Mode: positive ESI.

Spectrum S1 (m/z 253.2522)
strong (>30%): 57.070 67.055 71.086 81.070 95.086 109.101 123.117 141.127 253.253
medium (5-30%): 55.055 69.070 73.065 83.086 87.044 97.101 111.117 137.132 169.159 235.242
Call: Ion formula C17H33O+; adduct and structure open. (p = 1.00). It comes off at 4.9 min.
Assigned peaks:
  253.253 = C17H33O+ (precursor)
  235.242 = C17H31+
  169.159 = C11H21O+
  141.127 = C9H17O+
  137.132 = C10H17+
  123.117 = C9H15+
  111.117 = C8H15+
  109.101 = C8H13+
  97.101 = C7H13+
  95.086 = C7H11+
  83.086 = C6H11+
  81.070 = C6H9+
  73.065 = C4H9O+
  71.086 = C5H11+
  69.070 = C5H9+
  67.055 = C5H7+
  57.070 = C4H9+
  55.055 = C4H7+

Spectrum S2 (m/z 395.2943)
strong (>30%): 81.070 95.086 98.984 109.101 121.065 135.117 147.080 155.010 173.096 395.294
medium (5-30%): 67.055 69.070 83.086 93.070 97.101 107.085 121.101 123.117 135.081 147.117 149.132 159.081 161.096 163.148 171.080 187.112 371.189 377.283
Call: Ion formula C27H39O2+; adduct and structure open. Class: Steroids and steroid derivatives. (p = 1.00). It comes off at 4.9 min.
Assigned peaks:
  395.294 = C27H39O2+ (precursor)
  377.283 = C27H37O+
  187.112 = C13H15O+
  173.096 = C12H13O+
  171.080 = C12H11O+
  163.148 = C12H19+
  161.096 = C11H13O+
  159.081 = C11H11O+
  149.132 = C11H17+
  147.117 = C11H15+
  147.080 = C10H11O+
  135.117 = C10H15+
  135.081 = C9H11O+
  123.117 = C9H15+
  121.101 = C9H13+
  121.065 = C8H9O+
  109.101 = C8H13+
  107.085 = C8H11+
  97.101 = C7H13+
  95.086 = C7H11+
  93.070 = C7H9+
  83.086 = C6H11+
  81.070 = C6H9+
  69.070 = C5H9+
  67.055 = C5H7+
Possible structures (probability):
  CC(CCCC(C)C1CCC2C3CCC4=CC(=O)C=CC4(C)C3CCC12C)C(=O)O as [M+H-H2O]+, p=40%
  CC1=C(CCC(C)C)OCC23CCC4C(CCC5=CC(=O)C=CC54C)C2CCC13 as [M+H]+, p=4%
  something else, p=56%

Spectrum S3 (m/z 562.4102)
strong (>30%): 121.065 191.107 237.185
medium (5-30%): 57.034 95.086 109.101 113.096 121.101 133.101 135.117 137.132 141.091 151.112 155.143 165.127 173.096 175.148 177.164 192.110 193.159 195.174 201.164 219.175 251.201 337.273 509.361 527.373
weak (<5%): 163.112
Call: C33H56NO6+; most likely C33H52O6 as [M+NH4]+. No structure assigned. (p = 0.94). It comes off at 5.0 min.
Assigned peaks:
  527.373 = C33H51O5+
  509.361 = C33H49O4+
  337.273 = C21H37O3+
  251.201 = C16H27O2+
  237.185 = C15H25O2+
  219.175 = C15H23O+
  201.164 = C15H21+
  195.174 = C13H23O+
  193.159 = C13H21O+
  191.107 = C12H15O2+
  177.164 = C13H21+
  175.148 = C13H19+
  173.096 = C12H13O+
  165.127 = C11H17O+
  163.112 = C11H15O+
  155.143 = C10H19O+
  151.112 = C10H15O+
  141.091 = C8H13O2+
  137.132 = C10H17+
  135.117 = C10H15+
  133.101 = C10H13+
  121.101 = C9H13+
  121.065 = C8H9O+
  113.096 = C7H13O+
  109.101 = C8H13+
  95.086 = C7H11+
  57.034 = C3H5O+

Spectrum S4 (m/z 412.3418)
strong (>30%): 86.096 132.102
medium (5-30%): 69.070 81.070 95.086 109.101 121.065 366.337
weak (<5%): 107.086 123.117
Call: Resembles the [M+H]+ spectrum of FA 18:1 amide of leucine (m/z 396.3472); the precursor differs by +O. Formula C24H45NO4, [M+H]+. Reads as an extra oxygen (hydroxylated or oxidized form). The link is tentative. It comes off at 5.0 min.
Assigned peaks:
  366.337 = C23H44NO2+
  132.102 = C6H14NO2+
  123.117 = C9H15+
  121.065 = C8H9O+
  109.101 = C8H13+
  107.086 = C8H11+
  95.086 = C7H11+
  86.096 = C5H12N+
  81.070 = C6H9+

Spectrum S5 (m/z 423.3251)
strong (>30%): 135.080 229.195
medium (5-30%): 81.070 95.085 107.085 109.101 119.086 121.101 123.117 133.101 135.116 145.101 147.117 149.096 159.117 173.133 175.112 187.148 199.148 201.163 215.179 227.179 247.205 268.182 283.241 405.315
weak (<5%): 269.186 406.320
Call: Ion formula C29H43O2+; adduct and structure open. (p = 0.99). It comes off at 5.0 min.
Assigned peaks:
  405.315 = C29H41O+
  283.241 = C21H31+
  268.182 = C19H24O+•
  247.205 = C17H27O+
  229.195 = C17H25+
  227.179 = C17H23+
  215.179 = C16H23+
  201.163 = C15H21+
  199.148 = C15H19+
  187.148 = C14H19+
  175.112 = C12H15O+
  173.133 = C13H17+
  159.117 = C12H15+
  149.096 = C10H13O+
  147.117 = C11H15+
  145.101 = C11H13+
  135.116 = C10H15+
  135.080 = C9H11O+
  133.101 = C10H13+
  123.117 = C9H15+
  121.101 = C9H13+
  119.086 = C9H11+
  109.101 = C8H13+
  107.085 = C8H11+
  95.085 = C7H11+
  81.070 = C6H9+

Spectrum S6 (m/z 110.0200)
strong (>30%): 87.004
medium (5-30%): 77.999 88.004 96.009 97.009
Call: Unassigned. It comes off at 5.0 min.

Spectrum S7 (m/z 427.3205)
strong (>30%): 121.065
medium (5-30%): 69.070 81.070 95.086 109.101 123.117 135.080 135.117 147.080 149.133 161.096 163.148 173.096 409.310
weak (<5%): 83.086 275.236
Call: Level 3: related to the [M+H]+ ion of Boldenone Cypionate, CC12C=CC(=O)C=C1CCC1C2CCC2(C)C(OC(=O)CCC3CCCC3)CCC12, with +CH4 (+16.0313 Da). Formula C28H42O3, [M+H]+. The scaffold is a hypothesis. It comes off at 5.1 min.
Assigned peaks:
  173.096 = C12H13O+
  163.148 = C12H19+
  161.096 = C11H13O+
  149.133 = C11H17+
  147.080 = C10H11O+
  135.117 = C10H15+
  135.080 = C9H11O+
  123.117 = C9H15+
  121.065 = C8H9O+
  109.101 = C8H13+
  95.086 = C7H11+
  83.086 = C6H11+
  81.070 = C6H9+
  69.070 = C5H9+

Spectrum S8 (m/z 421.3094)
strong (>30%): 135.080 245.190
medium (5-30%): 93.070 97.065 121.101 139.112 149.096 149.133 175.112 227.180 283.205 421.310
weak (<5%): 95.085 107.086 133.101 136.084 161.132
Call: Best ion formula, uncertain: C29H41O2+. (p = 0.81). It comes off at 5.2 min.
Assigned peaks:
  421.310 = C29H41O2+ (precursor)
  283.205 = C20H27O+
  245.190 = C17H25O+
  227.180 = C17H23+
  175.112 = C12H15O+
  161.132 = C12H17+
  149.133 = C11H17+
  149.096 = C10H13O+
  139.112 = C9H15O+
  135.080 = C9H11O+
  133.101 = C10H13+
  121.101 = C9H13+
  107.086 = C8H11+
  97.065 = C6H9O+
  95.085 = C7H11+
  93.070 = C7H9+

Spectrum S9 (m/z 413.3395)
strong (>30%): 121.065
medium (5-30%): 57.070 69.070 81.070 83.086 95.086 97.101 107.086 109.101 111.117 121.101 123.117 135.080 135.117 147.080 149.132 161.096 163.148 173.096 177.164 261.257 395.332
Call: Ion formula C28H45O2+; adduct and structure open. (p = 1.00). It comes off at 5.2 min.
Assigned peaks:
  395.332 = C28H43O+
  261.257 = C19H33+
  177.164 = C13H21+
  173.096 = C12H13O+
  163.148 = C12H19+
  161.096 = C11H13O+
  149.132 = C11H17+
  147.080 = C10H11O+
  135.117 = C10H15+
  135.080 = C9H11O+
  123.117 = C9H15+
  121.101 = C9H13+
  121.065 = C8H9O+
  111.117 = C8H15+
  109.101 = C8H13+
  107.086 = C8H11+
  97.101 = C7H13+
  95.086 = C7H11+
  83.086 = C6H11+
  81.070 = C6H9+
  69.070 = C5H9+
  57.070 = C4H9+
Possible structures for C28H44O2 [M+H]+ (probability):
  1alpha-hydroxyvitamin D2, C=C1C(=CC=C2CCCC3(C)C2CCC3C(C)C=CC(C)C(C)C)CC(O)CC1O, p=8%
  CC(CCC(C)(O)C(C)C)C1CCC2C3CC=C4C=C(O)C=CC4(C)C3CCC12C, p=7%
  something else, p=85%

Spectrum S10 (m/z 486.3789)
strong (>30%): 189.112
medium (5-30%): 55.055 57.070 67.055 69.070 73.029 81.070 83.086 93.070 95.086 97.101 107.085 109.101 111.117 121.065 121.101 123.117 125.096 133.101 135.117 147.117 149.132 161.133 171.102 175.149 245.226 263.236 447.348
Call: C27H52NO6+; most likely C27H48O6 as [M+NH4]+. No structure assigned. (p = 0.94). It comes off at 5.3 min.
Assigned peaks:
  263.236 = C18H31O+
  245.226 = C18H29+
  189.112 = C9H17O4+
  175.149 = C13H19+
  171.102 = C9H15O3+
  161.133 = C12H17+
  149.132 = C11H17+
  147.117 = C11H15+
  135.117 = C10H15+
  133.101 = C10H13+
  125.096 = C8H13O+
  123.117 = C9H15+
  121.101 = C9H13+
  121.065 = C8H9O+
  111.117 = C8H15+
  109.101 = C8H13+
  107.085 = C8H11+
  97.101 = C7H13+
  95.086 = C7H11+
  93.070 = C7H9+
  83.086 = C6H11+
  81.070 = C6H9+
  73.029 = C3H5O2+
  69.070 = C5H9+
  67.055 = C5H7+
  57.070 = C4H9+
  55.055 = C4H7+

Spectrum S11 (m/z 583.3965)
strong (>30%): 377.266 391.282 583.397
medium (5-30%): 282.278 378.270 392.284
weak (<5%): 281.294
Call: Unknown. It comes off at 5.4 min.

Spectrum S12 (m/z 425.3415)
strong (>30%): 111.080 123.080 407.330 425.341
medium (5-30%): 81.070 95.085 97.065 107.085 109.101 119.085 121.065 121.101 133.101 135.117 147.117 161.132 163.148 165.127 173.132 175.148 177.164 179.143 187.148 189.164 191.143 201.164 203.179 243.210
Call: Ion formula C29H45O2+; adduct and structure open. (p = 1.00). It comes off at 5.4 min.
Assigned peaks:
  425.341 = C29H45O2+ (precursor)
  407.330 = C29H43O+
  243.210 = C18H27+
  203.179 = C15H23+
  201.164 = C15H21+
  191.143 = C13H19O+
  189.164 = C14H21+
  187.148 = C14H19+
  179.143 = C12H19O+
  177.164 = C13H21+
  175.148 = C13H19+
  173.132 = C13H17+
  165.127 = C11H17O+
  163.148 = C12H19+
  161.132 = C12H17+
  147.117 = C11H15+
  135.117 = C10H15+
  133.101 = C10H13+
  123.080 = C8H11O+
  121.101 = C9H13+
  121.065 = C8H9O+
  119.085 = C9H11+
  111.080 = C7H11O+
  109.101 = C8H13+
  107.085 = C8H11+
  97.065 = C6H9O+
  95.085 = C7H11+
  81.070 = C6H9+

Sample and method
Source given for the study: environmental samples
MS platform: Q Exactive
Study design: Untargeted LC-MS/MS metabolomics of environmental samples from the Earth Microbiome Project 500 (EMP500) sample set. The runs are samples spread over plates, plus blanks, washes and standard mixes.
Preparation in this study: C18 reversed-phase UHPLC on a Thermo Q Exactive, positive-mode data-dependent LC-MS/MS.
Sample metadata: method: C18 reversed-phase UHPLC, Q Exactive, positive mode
Study: EMP 500 Metabolomics
Keywords: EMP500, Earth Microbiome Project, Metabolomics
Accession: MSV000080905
